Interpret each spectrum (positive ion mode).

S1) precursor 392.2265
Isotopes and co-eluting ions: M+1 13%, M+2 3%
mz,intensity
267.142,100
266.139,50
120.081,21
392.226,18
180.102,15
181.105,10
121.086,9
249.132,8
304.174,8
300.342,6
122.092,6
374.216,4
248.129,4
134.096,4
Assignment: Unknown. Retention time: 201 s.

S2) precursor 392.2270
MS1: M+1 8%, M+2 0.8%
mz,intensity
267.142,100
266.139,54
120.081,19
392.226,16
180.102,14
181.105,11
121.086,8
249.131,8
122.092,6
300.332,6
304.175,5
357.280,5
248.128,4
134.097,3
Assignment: Unassigned. Retention time: 203 s.

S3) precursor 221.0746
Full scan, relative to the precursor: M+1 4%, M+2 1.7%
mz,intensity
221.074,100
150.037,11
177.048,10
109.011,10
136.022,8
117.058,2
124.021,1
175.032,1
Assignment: C11H12N2OS, seen as [M+H]+. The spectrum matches 2-(4-Morpholinyl)benzothiazole, c1ccc2sc(N3CCOCC3)nc2c1 (MSI level 2). Compound class: Organoheterocyclic compounds > Benzothiazoles. Retention time: 201 s.
Peak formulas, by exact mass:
  109.011 C6H5S+
  117.058 C8H7N+•
  124.021 C6H6NS+ (C5H7NO lost)
  136.022 C7H6NS+ from *c1nc2ccccc2s1
  150.037 C8H8NS+ (C3H5NO lost)
  175.032 C9H7N2S+ (C2H6O lost)
  177.048 C9H9N2S+ (C2H4O lost)
  221.074 C11H13N2OS+ precursor

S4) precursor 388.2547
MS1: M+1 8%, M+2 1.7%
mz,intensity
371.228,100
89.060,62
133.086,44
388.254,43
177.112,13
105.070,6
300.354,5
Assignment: Best structure, with high confidence: Octaethylene glycol, OCCOCCOCCOCCOCCOCCOCCOCCO (C16H34O9, [M+NH4]+). Class: Organooxygen compounds. Confidence 0.92. Retention time: 203 s.
Ranked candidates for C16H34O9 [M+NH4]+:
  Octaethylene glycol, OCCOCCOCCOCCOCCOCCOCCOCCO: 92%
  none of these: 8%
Peak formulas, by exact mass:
  89.060 C4H9O2+ from *CCOCCO
  105.070 C8H9+
  133.086 C6H13O3+ from *CCOCCOCCO
  177.112 C8H17O4+ from *CCOCCOCCOCCO
  371.228 C16H35O9+ (NH3 lost)
  388.254 C16H38NO9+ precursor

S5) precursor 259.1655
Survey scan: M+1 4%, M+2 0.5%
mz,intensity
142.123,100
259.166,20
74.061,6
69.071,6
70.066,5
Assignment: Likely formula C12H22N2O4 ([M+H]+, ion C12H23N2O4+). Class: Carboxylic acids and derivatives. Confidence 0.79. Retention time: 201 s.
Peak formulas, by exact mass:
  69.071 C5H9+
  70.066 C4H8N+
  74.061 C3H8NO+
  142.123 C8H16NO+
  259.166 C12H23N2O4+ precursor

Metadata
Organism: Homo sapiens
Mass spectrometer: Thermo Q Exactive HF hybrid Orbitrap
Preparation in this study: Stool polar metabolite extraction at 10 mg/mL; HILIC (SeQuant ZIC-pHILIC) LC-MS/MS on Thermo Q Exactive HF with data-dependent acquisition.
Material: feces
Time: infancy
Clinical group: peanut allergic
Sample: allergic infant: Allergic infant; chromatography: HILIC; SeQuant ZIC-pHILIC (150 x 2.1 mm,5um)
Study: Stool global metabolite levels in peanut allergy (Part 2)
